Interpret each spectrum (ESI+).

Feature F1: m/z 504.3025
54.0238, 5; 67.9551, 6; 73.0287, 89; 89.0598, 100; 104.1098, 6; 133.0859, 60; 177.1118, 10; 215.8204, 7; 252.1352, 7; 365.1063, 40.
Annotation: Ion C21H46NO12+, likely [M+NH4]+ of C21H42O12; structure open. Class: Carboxylic acids and derivatives. Retention 6.3 min.

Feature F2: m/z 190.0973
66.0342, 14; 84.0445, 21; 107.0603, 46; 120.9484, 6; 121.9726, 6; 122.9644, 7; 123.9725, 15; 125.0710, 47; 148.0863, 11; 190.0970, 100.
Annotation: Assigned ions: 125.0710 C6H9N2O+, 107.0603 C6H7N2+, 84.0445 C4H6NO+. Ion C10H12N3O+, likely [M+H]+ of C10H11N3O; structure open. Retention 6.4 min.
Chance of each structure for C10H11N3O [M+H]+: 20% Cc1cc(C)n2c(=O)cc(C)nc2n1 (in silico) | 80% something else

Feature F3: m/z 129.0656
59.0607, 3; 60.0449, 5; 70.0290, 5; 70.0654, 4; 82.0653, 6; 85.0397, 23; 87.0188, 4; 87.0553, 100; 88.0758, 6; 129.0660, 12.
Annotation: Main product ions: 87.0553 C3H7N2O+, 85.0397 C3H5N2O+. Ion formula C5H9N2O2+; adduct and structure open. Retention 6.4 min.

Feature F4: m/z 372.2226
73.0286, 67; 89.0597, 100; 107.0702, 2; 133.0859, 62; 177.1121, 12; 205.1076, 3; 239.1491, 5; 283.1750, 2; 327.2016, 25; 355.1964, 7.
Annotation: Main product ions: 327.2016 C14H31O8+, 89.0597 C4H9O2+, 73.0286 C3H5O2+. Ion C15H34NO9+, likely [M+NH4]+ of C15H30O9; structure open. Class: Carboxylic acids and derivatives. Retention 6.4 min.
Chance of each structure for C15H30O9 [M+NH4]+: 22% O=COCCOCCOCCOCCOCCOCCOCCO (in silico) | 5% O=C(O)CCOCCOCCOCCOCCOCCOCCO | 73% something else

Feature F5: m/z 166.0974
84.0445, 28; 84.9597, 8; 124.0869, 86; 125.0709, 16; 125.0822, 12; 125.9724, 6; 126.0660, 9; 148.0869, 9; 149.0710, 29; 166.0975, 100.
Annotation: Assigned ions: 149.0710 C8H9N2O+, 148.0869 C8H10N3+, 126.0660 C5H8N3O+, 125.0709 C6H9N2O+, 124.0869 C6H10N3+, 84.0445 C4H6NO+. Ion formula C8H12N3O+; adduct and structure open. Retention 6.6 min.

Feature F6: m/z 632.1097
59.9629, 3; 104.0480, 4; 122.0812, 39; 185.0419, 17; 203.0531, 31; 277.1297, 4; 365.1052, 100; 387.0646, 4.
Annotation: Unassigned. Retention 6.6 min.

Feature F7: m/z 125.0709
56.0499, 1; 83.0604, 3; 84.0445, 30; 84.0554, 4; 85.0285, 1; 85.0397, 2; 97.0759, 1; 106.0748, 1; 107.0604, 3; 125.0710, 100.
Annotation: Fragments: 107.0604 C6H7N2+, 85.0397 C3H5N2O+, 84.0445 C4H6NO+, 83.0604 C4H7N2+. Ion formula C6H9N2O+; adduct and structure open. Class: Diazines. Retention 6.7 min.

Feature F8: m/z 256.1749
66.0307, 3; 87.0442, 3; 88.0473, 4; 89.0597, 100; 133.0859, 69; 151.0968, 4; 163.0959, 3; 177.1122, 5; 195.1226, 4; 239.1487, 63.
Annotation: Main product ions: 239.1487 C10H23O6+, 177.1122 C8H17O4+, 151.0968 C6H15O4+, 89.0597 C4H9O2+. Best structure, with high confidence: pentaethylene glycol, OCCOCCOCCOCCOCCO (C10H22O6, [M+NH4]+). Class: Organooxygen compounds. Retention 6.8 min.
Chance of each structure for C10H22O6 [M+NH4]+: 91% pentaethylene glycol, OCCOCCOCCOCCOCCO | 9% something else

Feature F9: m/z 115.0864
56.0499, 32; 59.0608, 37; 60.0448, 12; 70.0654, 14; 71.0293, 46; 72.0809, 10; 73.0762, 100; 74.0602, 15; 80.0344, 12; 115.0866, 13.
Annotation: Fragment formulas: 73.0762 C3H9N2+, 59.0608 C2H7N2+. Ion C5H11N2O+, likely [M+H]+ of C5H10N2O; structure open. Retention 6.8 min.
Chance of each structure for C5H10N2O [M+H]+: 11% N-(1-aminopropylidene)acetamide, CCC(N)=NC(C)=O | 5% N-ethanimidoyl-N-methylacetamide, CC(=N)N(C)C(C)=O | 84% something else

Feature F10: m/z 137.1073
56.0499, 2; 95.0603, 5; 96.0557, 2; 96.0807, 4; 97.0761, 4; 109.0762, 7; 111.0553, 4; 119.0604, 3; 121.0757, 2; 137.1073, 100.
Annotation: Fragments: 109.0762 C6H9N2+, 96.0807 C6H10N+, 95.0603 C5H7N2+. Ion formula C8H13N2+; adduct and structure open. Retention 6.9 min.

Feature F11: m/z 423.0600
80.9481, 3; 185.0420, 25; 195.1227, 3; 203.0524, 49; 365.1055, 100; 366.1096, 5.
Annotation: Not annotated. Retention 6.9 min.

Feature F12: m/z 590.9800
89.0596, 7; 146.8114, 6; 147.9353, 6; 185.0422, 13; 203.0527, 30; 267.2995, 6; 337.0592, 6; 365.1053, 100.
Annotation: Unknown. Retention 7.0 min.

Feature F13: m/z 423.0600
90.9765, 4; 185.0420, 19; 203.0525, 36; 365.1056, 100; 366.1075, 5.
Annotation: Unassigned. Retention 7.1 min.

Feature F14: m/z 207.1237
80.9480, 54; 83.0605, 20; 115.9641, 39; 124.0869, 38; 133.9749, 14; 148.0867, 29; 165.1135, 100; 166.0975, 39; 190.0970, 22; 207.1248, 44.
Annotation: Main product ions: 166.0975 C8H12N3O+, 165.1135 C8H13N4+, 124.0869 C6H10N3+. Ion formula C10H15N4O+; adduct and structure open. Retention 7.1 min.

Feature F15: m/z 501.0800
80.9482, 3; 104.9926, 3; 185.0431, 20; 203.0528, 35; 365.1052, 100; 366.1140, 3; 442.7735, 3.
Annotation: No confident match or formula. Retention 7.1 min.

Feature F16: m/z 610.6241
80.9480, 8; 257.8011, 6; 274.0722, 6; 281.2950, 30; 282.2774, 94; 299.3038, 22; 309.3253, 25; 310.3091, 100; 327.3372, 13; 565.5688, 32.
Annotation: Ion formula C38H80N3O2+; adduct and structure open. This ion alone may not settle the call. Retention 7.2 min.

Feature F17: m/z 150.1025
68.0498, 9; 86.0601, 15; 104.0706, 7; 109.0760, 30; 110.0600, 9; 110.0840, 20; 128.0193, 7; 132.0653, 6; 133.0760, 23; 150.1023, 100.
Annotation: Fragments: 109.0760 C6H9N2+, 68.0498 C4H6N+. Ion formula C8H12N3+; adduct and structure open. Retention 7.3 min.

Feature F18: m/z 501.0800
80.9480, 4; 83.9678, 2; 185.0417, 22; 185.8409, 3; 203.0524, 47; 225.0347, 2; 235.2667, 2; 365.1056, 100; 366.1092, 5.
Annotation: No annotation. Retention 7.3 min.

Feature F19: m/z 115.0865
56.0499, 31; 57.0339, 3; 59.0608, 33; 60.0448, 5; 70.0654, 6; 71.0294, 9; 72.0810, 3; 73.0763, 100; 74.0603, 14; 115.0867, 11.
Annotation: Peaks explained: 73.0763 C3H9N2+, 59.0608 C2H7N2+, 56.0499 C3H6N+. Ion C5H11N2O+, likely [M+H]+ of C5H10N2O; structure open. Retention 7.4 min.
Chance of each structure for C5H10N2O [M+H]+: 11% N-(1-aminopropylidene)acetamide, CCC(N)=NC(C)=O | 5% N-ethanimidoyl-N-methylacetamide, CC(=N)N(C)C(C)=O | 84% something else

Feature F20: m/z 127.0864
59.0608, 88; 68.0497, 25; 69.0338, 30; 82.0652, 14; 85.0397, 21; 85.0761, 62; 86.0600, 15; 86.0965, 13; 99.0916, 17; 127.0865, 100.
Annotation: Fragments: 85.0761 C4H9N2+, 69.0338 C4H5O+, 68.0497 C4H6N+, 59.0608 C2H7N2+. Ion formula C6H11N2O+; adduct and structure open. Retention 7.5 min.

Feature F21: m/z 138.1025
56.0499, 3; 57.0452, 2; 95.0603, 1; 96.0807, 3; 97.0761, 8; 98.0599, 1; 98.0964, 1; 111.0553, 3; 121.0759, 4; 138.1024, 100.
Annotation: Fragments: 121.0759 C7H9N2+, 97.0761 C5H9N2+, 96.0807 C6H10N+, 56.0499 C3H6N+. Ion formula C7H12N3+; adduct and structure open. Retention 7.5 min.

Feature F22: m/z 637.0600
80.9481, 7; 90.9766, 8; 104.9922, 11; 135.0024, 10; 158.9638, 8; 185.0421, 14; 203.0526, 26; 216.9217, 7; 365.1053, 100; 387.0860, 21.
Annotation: No confident match or formula. Retention 7.6 min.

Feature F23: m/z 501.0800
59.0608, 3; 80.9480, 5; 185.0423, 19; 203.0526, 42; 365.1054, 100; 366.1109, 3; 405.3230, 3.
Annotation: No annotation. Retention 7.7 min.

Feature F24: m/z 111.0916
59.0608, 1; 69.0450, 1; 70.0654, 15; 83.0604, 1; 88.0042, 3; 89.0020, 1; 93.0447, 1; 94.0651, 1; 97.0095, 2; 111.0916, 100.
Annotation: Main product ions: 83.0604 C4H7N2+, 70.0654 C4H8N+, 69.0450 C3H5N2+. Ion formula C6H11N2+; adduct and structure open. Retention 7.7 min.

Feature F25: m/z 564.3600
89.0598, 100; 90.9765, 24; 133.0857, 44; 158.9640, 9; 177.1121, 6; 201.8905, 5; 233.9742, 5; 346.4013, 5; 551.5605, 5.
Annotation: Fragment formulas: 177.1121 C8H17O4+, 89.0598 C4H9O2+. Best structure, with high confidence: dodecaethylene glycol, OCCOCCOCCOCCOCCOCCOCCOCCOCCOCCOCCOCCO (C24H50O13, [M+NH4]+). Class: Organooxygen compounds. Retention 7.7 min.
Chance of each structure for C24H50O13 [M+NH4]+: 92% dodecaethylene glycol, OCCOCCOCCOCCOCCOCCOCCOCCOCCOCCOCCOCCO | 8% something else

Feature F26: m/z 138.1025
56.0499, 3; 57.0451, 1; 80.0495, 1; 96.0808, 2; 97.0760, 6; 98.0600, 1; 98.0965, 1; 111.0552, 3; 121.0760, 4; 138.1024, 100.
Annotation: Fragment formulas: 121.0760 C7H9N2+, 97.0760 C5H9N2+, 96.0808 C6H10N+, 56.0499 C3H6N+. Best ion formula, uncertain: C7H12N3+. Retention 7.8 min.

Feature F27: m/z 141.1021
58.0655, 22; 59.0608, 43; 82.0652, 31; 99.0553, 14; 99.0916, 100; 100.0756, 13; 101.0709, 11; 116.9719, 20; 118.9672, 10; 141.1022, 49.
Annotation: Ion formula C7H13N2O+; adduct and structure open. Retention 7.8 min.

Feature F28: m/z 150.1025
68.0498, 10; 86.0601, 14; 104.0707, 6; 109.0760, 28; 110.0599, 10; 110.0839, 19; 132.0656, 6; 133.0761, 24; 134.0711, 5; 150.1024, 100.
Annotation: Peaks explained: 134.0711 C7H8N3+, 109.0760 C6H9N2+, 68.0498 C4H6N+. Ion formula C8H12N3+; adduct and structure open. Retention 7.9 min.

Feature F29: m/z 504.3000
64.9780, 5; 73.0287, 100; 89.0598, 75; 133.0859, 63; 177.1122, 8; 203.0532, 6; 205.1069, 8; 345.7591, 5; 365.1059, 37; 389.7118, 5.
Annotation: Fragment formulas: 205.1069 C9H17O5+, 177.1122 C8H17O4+, 89.0598 C4H9O2+, 73.0287 C3H5O2+. Ion C21H46NO12+, likely [M+NH4]+ of C21H42O12; structure open. Class: Carboxylic acids and derivatives. Retention 7.9 min.

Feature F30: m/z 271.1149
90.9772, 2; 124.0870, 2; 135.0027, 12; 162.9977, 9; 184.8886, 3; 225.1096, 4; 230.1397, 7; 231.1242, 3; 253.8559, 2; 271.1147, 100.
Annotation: No annotation. Retention 8.1 min.

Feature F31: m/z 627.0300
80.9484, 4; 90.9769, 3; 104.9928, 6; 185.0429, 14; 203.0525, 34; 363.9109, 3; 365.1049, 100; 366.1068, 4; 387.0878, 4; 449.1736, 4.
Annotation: Unassigned. Retention 8.2 min.

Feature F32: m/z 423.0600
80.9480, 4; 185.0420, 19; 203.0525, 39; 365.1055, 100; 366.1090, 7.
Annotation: Not annotated. Retention 8.2 min.

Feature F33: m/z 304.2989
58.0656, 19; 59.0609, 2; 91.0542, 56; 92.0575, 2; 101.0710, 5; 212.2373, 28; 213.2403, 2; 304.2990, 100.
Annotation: Assigned ions: 212.2373 C14H30N+, 91.0542 C7H7+. Benzododecinium, CCCCCCCCCCCC[N+](C)(C)Cc1ccccc1 or a close isomer (C21H38N, [M]+). Class: Benzene and substituted derivatives. Retention 8.2 min.
Chance of each structure for C21H38N [M]+: 48% Benzododecinium, CCCCCCCCCCCC[N+](C)(C)Cc1ccccc1 | 52% something else

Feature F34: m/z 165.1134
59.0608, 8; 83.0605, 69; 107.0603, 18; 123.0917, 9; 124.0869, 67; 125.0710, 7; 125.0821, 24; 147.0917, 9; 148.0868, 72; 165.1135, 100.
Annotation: Main product ions: 148.0868 C8H10N3+, 125.0821 C5H9N4+, 124.0869 C6H10N3+, 83.0605 C4H7N2+. Ion formula C8H13N4+; adduct and structure open. Retention 8.2 min.

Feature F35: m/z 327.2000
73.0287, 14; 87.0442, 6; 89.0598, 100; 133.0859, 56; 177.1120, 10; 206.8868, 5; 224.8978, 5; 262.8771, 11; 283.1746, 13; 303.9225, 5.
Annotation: Fragments: 283.1746 C12H27O7+, 177.1120 C8H17O4+, 89.0598 C4H9O2+, 73.0287 C3H5O2+. heptaethylene glycol, OCCOCCOCCOCCOCCOCCOCCO or a close isomer (C14H30O8, [M+H]+). Retention 8.5 min.
Chance of each structure for C14H30O8 [M+H]+: 49% heptaethylene glycol, OCCOCCOCCOCCOCCOCCOCCO | 51% something else

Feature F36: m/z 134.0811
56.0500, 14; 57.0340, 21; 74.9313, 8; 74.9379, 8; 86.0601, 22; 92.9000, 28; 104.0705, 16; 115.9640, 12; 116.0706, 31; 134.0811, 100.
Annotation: Fragments: 116.0706 C5H10NO2+, 86.0601 C4H8NO+, 57.0340 C3H5O+. Ion formula C5H12NO3+; adduct and structure open. Retention 8.6 min.

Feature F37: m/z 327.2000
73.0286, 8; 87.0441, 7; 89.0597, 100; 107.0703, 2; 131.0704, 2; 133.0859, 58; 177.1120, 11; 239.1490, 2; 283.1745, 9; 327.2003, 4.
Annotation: heptaethylene glycol, OCCOCCOCCOCCOCCOCCOCCO or a close isomer (C14H30O8, [M+H]+). Retention 9.2 min.
Chance of each structure for C14H30O8 [M+H]+: 50% heptaethylene glycol, OCCOCCOCCOCCOCCOCCOCCO | 50% something else

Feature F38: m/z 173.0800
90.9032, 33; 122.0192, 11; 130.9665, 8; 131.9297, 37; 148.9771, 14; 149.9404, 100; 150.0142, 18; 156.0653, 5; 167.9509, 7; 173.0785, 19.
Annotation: No annotation. Retention 9.3 min.

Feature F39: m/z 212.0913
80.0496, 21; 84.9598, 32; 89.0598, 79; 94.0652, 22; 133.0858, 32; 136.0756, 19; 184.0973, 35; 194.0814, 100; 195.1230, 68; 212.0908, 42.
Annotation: Assigned ions: 194.0814 C10H12NO3+, 184.0973 C9H14NO3+, 94.0652 C6H8N+, 89.0598 C4H9O2+. Ion formula C10H14NO4+; adduct and structure open. Retention 9.4 min.
Chance of each structure for C10H13NO4 [M+H]+: 11% 4-[2-formyl-5-(hydroxymethyl)pyrrol-1-yl]butanoic acid, O=Cc1ccc(CO)n1CCCC(=O)O | 5% Makomotine D, COC(=O)C(C)n1c(C=O)ccc1CO | 4% 2-(hydroxymethyl)-5-pyridin-4-yloxolane-3,4-diol, OCC1OC(c2ccncc2)C(O)C1O | 3% 2-[2-formyl-5-(hydroxymethyl)pyrrol-1-yl]butanoic acid, CCC(C(=O)O)n1c(C=O)ccc1CO | 77% something else

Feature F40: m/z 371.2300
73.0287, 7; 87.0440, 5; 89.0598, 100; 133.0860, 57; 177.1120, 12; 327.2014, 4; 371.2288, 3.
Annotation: Fragments: 177.1120 C8H17O4+, 89.0598 C4H9O2+, 87.0440 C4H7O2+, 73.0287 C3H5O2+. Octaethylene glycol, OCCOCCOCCOCCOCCOCCOCCOCCO or a close isomer (C16H34O9, [M+H]+). Retention 9.5 min.
Chance of each structure for C16H34O9 [M+H]+: 46% Octaethylene glycol, OCCOCCOCCOCCOCCOCCOCCOCCO | 54% something else

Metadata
Source given for the study: environmental samples
Mass spectrometer: Q Exactive
Preparation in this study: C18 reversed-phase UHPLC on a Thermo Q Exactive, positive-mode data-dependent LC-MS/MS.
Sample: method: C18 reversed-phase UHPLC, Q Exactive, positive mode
Dataset: EMP 500 Metabolomics
